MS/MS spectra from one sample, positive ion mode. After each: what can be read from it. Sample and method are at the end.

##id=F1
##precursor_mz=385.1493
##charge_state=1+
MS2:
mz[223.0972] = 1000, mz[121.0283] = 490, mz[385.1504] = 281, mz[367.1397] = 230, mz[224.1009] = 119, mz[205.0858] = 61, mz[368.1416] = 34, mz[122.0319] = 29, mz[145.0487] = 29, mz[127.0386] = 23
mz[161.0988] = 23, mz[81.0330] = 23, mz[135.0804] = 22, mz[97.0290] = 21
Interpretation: The ion is C18H25O9+. Estimated probability 0.99. Elutes at 2.5 min.

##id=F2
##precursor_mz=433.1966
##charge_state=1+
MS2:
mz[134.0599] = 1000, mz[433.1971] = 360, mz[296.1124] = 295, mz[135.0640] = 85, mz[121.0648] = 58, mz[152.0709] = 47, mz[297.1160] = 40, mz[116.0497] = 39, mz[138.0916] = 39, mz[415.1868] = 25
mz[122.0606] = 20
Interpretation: Ion C22H29N2O7+, likely [M+H]+ of C22H28N2O7; structure open. Likely class: Benzene and substituted derivatives. Estimated probability 0.99. Elutes at 2.5 min.
Chance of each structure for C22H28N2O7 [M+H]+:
CNc1ccccc1C(=O)OCC1OC(Oc2ccc(CCN)cc2)C(O)C(O)C1O (in silico) (0.19)
something else (0.81)

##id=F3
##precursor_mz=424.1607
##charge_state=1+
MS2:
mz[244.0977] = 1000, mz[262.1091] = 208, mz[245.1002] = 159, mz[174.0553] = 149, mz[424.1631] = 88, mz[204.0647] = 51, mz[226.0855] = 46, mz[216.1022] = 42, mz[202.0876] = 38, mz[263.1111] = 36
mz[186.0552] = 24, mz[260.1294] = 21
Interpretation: Ion C20H26NO9+, likely [M+H]+ of C20H25NO9; structure open. Likely class: Quinolines and derivatives. Estimated probability 0.95. Elutes at 2.6 min.

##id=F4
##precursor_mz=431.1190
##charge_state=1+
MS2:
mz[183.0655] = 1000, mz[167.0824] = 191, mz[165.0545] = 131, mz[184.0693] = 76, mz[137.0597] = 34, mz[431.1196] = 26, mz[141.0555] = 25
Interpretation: Ion C18H23O12+, likely [M+H]+ of C18H22O12; structure open. Likely class: Organooxygen compounds. Estimated probability 0.92. Elutes at 2.8 min.

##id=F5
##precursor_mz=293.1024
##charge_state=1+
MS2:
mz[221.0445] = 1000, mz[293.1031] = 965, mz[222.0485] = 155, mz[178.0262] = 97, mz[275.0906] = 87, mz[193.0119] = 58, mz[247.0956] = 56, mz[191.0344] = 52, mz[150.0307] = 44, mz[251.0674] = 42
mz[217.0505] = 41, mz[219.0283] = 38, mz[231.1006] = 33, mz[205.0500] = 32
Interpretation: Ion C15H17O6+, likely [M+H]+ of C15H16O6; structure open. Likely class: Coumarins and derivatives. Estimated probability 0.98. Elutes at 2.8 min.

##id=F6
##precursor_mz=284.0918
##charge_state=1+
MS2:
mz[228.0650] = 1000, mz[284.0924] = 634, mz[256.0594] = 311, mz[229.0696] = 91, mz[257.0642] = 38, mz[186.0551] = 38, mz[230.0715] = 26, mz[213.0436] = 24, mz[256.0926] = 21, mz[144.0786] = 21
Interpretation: The ion is C16H14NO4+. Estimated probability 0.98. Elutes at 2.9 min.

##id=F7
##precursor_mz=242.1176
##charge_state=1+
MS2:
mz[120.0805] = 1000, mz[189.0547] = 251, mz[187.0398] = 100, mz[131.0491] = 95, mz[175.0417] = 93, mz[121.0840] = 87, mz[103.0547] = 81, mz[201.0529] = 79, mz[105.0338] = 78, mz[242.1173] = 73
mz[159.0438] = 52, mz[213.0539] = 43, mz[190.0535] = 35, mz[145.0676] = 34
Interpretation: Ion C15H16NO2+, likely [M+H]+ of C15H15NO2; structure open. Likely class: Benzene and substituted derivatives. Estimated probability 0.94. Elutes at 3.0 min.

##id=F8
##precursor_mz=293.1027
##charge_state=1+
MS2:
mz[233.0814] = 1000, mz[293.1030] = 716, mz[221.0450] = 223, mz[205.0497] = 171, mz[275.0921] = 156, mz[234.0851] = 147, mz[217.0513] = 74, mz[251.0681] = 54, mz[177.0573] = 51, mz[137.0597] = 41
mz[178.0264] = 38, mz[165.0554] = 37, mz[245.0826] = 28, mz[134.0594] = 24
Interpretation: Ion C15H17O6+, likely [M+H]+ of C15H16O6; structure open. Likely class: Coumarins and derivatives. Estimated probability 0.99. Elutes at 3.3 min.
Chance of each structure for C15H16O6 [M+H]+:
Grandmarin, COc1cc2c(c3oc(=O)ccc13)C(O)C(O)C(C)(C)O2 (0.32)
something else (0.68)

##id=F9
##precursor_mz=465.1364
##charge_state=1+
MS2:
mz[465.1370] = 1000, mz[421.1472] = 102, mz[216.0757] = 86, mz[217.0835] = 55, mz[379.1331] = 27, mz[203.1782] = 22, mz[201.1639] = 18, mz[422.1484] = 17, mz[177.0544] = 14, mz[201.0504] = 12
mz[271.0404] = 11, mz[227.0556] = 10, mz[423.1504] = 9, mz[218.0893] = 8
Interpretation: Ion C20H26NaO11+, likely [M+Na]+ of C20H26O11; structure open. Estimated probability 0.91. Elutes at 3.4 min.
Chance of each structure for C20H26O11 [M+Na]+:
CC=Cc1cc(OC)c(OC2OC(COC(=O)CC(=O)O)C(O)C(O)C2O)c(OC)c1 (in silico) (0.18)
something else (0.82)

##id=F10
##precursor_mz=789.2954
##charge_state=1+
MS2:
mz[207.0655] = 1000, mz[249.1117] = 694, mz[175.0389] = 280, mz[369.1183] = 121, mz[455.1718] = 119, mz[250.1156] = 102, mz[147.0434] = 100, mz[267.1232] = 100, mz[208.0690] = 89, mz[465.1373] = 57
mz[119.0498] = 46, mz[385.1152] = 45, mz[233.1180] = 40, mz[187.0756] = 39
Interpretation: Ion C39H49O17+, likely [M+H]+ of C39H48O17; structure open. Likely class: Lignan glycosides. Estimated probability 0.97. Elutes at 3.4 min.
Chance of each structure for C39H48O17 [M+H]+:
COc1cc(C=CC(=O)OCC2OC(OCC3C(CO)Cc4cc(OC)c(O)c(OC)c4C3c3cc(OC)c(O)c(OC)c3)C(O)C(O)C2O)cc(OC)c1O (0.48)
COc1cc(C=CC(=O)OCC2OC(OCC3C(Cc4cc(OC)c(O)c(OC)c4)COC3c3cc(OC)c(O)c(OC)c3)C(O)C(O)C2O)cc(OC)c1O (0.06)
COc1cc(C=CC(=O)OCC2OC(OCC3C(OC)Cc4cc(OC)c(O)c(OC)c4C3c3cc(OC)c(O)c(OC)c3)C(O)C(O)C2O)cc(OC)c1O (0.06)
something else (0.40)

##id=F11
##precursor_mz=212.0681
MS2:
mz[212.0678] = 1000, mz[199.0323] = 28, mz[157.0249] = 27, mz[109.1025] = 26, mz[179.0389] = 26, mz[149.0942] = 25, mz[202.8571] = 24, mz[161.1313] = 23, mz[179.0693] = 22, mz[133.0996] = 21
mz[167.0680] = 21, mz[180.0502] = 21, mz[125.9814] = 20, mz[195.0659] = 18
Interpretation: Unknown. Elutes at 3.5 min.

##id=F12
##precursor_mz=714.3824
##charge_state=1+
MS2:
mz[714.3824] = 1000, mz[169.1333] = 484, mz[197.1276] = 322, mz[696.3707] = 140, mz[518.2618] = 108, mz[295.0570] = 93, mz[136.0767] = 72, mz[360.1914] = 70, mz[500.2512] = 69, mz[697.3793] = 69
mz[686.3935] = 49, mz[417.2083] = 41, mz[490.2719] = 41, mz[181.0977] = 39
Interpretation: Ion C35H52N7O9+, likely [M+H]+ of C35H51N7O9; structure open. Likely class: Carboxylic acids and derivatives. Estimated probability 0.97. Elutes at 3.5 min.
Chance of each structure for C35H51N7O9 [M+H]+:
CC(C)C1NC(=O)C2CCCN2C(=O)C(C(C)C)NC(=O)C2CCCN2C(=O)C(C(C)O)NC(=O)CNC(=O)C(Cc2ccc(O)cc2)NC1=O (in silico) (0.21)
something else (0.79)

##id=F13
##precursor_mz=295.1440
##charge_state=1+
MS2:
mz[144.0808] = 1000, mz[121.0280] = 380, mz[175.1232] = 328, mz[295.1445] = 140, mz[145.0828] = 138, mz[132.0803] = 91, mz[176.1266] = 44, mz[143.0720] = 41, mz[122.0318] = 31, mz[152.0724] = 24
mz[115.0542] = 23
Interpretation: Ion C18H19N2O2+, likely [M+H]+ of C18H18N2O2; structure open. Estimated probability 1.00. Elutes at 3.9 min.
Chance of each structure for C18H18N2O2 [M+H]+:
CN(CCc1c[nH]c2ccccc12)C(=O)c1ccccc1O (in silico) (0.16)
something else (0.84)

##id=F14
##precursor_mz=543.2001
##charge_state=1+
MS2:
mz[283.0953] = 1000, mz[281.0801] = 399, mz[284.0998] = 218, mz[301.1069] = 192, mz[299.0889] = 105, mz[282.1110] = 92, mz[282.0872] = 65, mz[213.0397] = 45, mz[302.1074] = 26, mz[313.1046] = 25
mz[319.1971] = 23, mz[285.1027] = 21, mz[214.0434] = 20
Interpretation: The ion is C30H32NaO8+. Estimated probability 0.94. Elutes at 3.9 min.

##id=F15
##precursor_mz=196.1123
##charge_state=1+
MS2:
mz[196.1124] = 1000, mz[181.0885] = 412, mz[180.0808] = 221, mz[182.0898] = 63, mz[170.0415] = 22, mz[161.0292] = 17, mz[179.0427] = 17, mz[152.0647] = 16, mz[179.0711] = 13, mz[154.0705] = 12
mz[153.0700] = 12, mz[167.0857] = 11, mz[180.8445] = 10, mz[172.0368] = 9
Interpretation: Ion C14H14N+, likely [M+H]+ of C14H13N; structure open. Estimated probability 0.92. Elutes at 4.0 min.

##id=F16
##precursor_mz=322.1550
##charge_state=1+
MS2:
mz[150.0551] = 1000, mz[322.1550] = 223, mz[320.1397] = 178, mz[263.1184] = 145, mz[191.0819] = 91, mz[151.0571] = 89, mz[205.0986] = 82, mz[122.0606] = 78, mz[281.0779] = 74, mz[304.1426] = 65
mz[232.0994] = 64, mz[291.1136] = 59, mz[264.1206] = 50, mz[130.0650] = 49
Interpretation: Ion C19H20N3O2+, likely [M+H]+ of C19H19N3O2; structure open. Estimated probability 0.93. Elutes at 4.1 min.

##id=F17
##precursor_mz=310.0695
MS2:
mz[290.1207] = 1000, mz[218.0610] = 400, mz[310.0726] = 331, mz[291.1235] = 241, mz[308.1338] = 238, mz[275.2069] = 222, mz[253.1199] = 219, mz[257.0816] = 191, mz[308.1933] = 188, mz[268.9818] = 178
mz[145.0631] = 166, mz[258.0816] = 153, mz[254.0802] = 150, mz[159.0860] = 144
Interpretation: No annotation. Elutes at 4.2 min.

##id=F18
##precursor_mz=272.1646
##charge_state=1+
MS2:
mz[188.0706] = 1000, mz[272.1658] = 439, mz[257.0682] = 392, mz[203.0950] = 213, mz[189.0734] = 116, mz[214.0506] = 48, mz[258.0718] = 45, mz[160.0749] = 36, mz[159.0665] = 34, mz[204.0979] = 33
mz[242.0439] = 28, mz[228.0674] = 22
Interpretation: Ion C17H22NO2+, likely [M+H]+ of C17H21NO2; structure open. Estimated probability 0.94. Elutes at 4.3 min.
Chance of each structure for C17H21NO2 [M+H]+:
COc1cccc2c(=O)cc(CCC=C(C)C)n(C)c12 (in silico) (0.18)
something else (0.82)

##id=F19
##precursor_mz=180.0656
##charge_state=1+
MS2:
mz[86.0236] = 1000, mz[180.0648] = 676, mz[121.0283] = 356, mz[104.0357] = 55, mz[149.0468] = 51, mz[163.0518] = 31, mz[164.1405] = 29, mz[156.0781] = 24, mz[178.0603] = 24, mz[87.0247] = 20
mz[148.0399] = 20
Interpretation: Ion C9H10NO3+, likely [M+H]+ of C9H9NO3; structure open. Estimated probability 0.98. Elutes at 4.4 min.
Chance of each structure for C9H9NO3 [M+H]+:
phenyl 2-methoxyiminoacetate, CON=CC(=O)Oc1ccccc1 (0.20)
1-(4-hydroxyphenyl)-2-methoxyiminoethanone, CON=CC(=O)c1ccc(O)cc1 (0.09)
something else (0.71)

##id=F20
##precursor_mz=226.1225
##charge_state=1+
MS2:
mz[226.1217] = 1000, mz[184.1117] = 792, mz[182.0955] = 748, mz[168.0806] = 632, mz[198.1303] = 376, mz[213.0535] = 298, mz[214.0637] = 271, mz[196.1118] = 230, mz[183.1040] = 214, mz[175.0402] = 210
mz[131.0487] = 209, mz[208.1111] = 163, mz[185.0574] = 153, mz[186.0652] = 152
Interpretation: The ion is C15H16NO+. Estimated probability 0.99. Elutes at 4.4 min.

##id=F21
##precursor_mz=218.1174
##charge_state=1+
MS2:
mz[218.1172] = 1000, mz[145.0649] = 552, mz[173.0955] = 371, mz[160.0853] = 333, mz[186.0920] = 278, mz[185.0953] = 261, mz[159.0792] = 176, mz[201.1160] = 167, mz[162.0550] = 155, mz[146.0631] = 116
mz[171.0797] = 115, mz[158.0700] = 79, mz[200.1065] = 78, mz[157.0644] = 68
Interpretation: Ion C13H16NO2+, likely [M+H]+ of C13H15NO2; structure open. Estimated probability 0.93. Elutes at 4.5 min.

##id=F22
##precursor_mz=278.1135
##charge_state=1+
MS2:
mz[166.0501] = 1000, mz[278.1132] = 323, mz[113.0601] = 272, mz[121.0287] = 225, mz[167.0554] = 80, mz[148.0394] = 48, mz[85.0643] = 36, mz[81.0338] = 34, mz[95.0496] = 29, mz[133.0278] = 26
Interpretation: Formula only (level 4): C13H15N3O4, [M+H]+. Elutes at 4.6 min.

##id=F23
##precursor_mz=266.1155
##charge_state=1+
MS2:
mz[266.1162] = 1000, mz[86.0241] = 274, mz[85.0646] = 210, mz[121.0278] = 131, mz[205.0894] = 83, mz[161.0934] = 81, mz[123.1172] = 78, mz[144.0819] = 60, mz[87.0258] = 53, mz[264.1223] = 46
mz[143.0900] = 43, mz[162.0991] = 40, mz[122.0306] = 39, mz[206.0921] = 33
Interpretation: Ion C15H17NNaO2+, likely [M+Na]+ of C15H17NO2; structure open. Another ion of the same compound would help confirm this. Estimated probability 0.91. Elutes at 4.8 min.

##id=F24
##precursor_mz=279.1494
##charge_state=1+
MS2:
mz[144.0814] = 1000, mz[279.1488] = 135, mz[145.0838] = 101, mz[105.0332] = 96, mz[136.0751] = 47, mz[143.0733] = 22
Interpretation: The ion is C18H19N2O+. Estimated probability 0.98. Elutes at 4.9 min.

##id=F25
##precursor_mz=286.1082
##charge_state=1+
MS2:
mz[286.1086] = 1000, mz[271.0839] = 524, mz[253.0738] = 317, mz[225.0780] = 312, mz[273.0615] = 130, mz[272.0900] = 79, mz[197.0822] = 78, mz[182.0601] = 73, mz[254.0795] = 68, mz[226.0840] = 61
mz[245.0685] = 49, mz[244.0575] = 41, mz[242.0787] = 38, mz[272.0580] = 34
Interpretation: Ion C16H16NO4+, likely [M+H]+ of C16H15NO4; structure open. Estimated probability 0.98. Elutes at 4.9 min.
Chance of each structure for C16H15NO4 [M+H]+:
Arborinine, COc1cc2c(c(O)c1OC)c(=O)c1ccccc1n2C (0.12)
2-hydroxy-1,3-dimethoxy-10-methylacridin-9-one, COc1cc2c(c(OC)c1O)c(=O)c1ccccc1n2C (0.03)
something else (0.85)

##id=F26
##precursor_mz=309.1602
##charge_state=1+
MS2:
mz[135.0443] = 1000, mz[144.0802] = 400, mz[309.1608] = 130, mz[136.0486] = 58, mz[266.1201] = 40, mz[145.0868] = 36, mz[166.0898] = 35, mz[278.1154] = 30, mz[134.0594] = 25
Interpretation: Ion C19H21N2O2+, likely [M+H]+ of C19H20N2O2; structure open. Estimated probability 0.99. Elutes at 4.9 min.
Chance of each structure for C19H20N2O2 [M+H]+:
N-[2-(1H-indol-3-yl)ethyl]-2-methoxy-N-methylbenzamide, COc1ccccc1C(=O)N(C)CCc1c[nH]c2ccccc12 (0.30)
N-[2-(1H-indol-3-yl)ethyl]-4-methoxy-N-methylbenzamide, COc1ccc(C(=O)N(C)CCc2c[nH]c3ccccc23)cc1 (0.07)
something else (0.63)

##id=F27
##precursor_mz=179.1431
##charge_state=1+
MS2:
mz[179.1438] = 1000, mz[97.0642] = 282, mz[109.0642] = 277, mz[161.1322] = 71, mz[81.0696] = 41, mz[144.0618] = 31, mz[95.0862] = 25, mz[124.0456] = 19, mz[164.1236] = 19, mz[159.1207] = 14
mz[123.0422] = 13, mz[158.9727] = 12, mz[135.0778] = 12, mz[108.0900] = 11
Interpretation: The ion is C12H19O+. Another ion of the same compound would help confirm this. Estimated probability 0.96. Elutes at 5.2 min.

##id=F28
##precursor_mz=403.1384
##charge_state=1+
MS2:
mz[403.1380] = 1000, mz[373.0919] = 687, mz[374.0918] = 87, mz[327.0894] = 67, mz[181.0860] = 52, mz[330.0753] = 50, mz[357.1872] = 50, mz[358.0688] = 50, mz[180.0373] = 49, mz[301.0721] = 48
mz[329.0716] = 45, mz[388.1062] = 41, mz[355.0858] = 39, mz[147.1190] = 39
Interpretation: Ion C21H23O8+, likely [M+H]+ of C21H22O8; structure open. Likely class: Flavonoids. Estimated probability 0.90. Elutes at 5.3 min.
Chance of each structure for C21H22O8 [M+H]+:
Nobiletin, COc1ccc(-c2cc(=O)c3c(OC)c(OC)c(OC)c(OC)c3o2)cc1OC (0.07)
Hexamethylquercetagetin, COc1ccc(-c2oc3cc(OC)c(OC)c(OC)c3c(=O)c2OC)cc1OC (0.06)
something else (0.87)

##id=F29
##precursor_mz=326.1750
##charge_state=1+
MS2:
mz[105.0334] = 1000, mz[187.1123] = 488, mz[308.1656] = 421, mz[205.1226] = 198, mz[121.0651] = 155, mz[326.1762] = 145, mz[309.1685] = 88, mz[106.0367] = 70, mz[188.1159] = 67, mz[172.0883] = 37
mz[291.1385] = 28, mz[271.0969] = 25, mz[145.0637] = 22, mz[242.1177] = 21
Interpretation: Ion C20H24NO3+, likely [M+H]+ of C20H23NO3; structure open. Estimated probability 0.94. Elutes at 5.3 min.

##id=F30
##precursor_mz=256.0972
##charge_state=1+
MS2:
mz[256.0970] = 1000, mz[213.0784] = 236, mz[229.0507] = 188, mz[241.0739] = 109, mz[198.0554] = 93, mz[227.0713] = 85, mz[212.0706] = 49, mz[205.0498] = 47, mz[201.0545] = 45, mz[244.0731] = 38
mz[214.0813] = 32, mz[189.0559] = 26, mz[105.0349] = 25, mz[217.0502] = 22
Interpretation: Ion C15H14NO3+, likely [M+H]+ of C15H13NO3; structure open. Estimated probability 0.92. Elutes at 5.6 min.
Chance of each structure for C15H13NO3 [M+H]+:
1-hydroxy-3-methoxy-10-methylacridin-9-one, COc1cc(O)c2c(=O)c3ccccc3n(C)c2c1 (0.18)
something else (0.82)

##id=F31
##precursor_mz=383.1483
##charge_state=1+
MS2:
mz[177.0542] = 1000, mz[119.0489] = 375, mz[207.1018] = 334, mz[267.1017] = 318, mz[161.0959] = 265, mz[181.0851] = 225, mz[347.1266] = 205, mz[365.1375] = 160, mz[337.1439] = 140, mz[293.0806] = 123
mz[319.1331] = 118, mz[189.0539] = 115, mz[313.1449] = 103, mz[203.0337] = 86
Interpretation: Ion C22H23O6+, likely [M+H]+ of C22H22O6; structure open. Estimated probability 0.92. Elutes at 5.7 min.

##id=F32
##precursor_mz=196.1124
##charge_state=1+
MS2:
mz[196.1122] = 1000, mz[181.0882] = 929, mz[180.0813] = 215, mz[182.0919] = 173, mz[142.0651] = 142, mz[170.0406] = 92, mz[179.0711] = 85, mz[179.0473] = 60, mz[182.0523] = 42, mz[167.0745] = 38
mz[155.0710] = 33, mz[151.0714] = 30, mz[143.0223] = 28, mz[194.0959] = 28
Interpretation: Ion C14H14N+, likely [M+H]+ of C14H13N; structure open. Estimated probability 0.92. Elutes at 5.8 min.

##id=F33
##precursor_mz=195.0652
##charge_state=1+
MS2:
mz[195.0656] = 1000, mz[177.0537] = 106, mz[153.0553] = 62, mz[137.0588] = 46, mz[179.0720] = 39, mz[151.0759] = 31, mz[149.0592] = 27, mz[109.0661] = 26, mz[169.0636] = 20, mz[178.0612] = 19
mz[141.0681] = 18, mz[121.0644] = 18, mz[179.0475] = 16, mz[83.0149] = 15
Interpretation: The ion is C10H11O4+. Estimated probability 1.00. Elutes at 6.0 min.
Chance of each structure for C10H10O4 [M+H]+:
4-(2,3,4-trihydroxyphenyl)but-3-en-2-one, CC(=O)C=Cc1ccc(O)c(O)c1O (0.07)
1-(2,5-dihydroxy-2,3-dihydro-1-benzofuran-4-yl)ethanone, CC(=O)c1c(O)ccc2c1CC(O)O2 (0.05)
something else (0.88)

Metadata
Species: Citrus sinensis
Acquired on: maXis 4G
Preparation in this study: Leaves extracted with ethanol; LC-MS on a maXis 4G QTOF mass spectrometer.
Extract: ethanol
Material: leaf
Method: maXis 4G LC-MS
Title: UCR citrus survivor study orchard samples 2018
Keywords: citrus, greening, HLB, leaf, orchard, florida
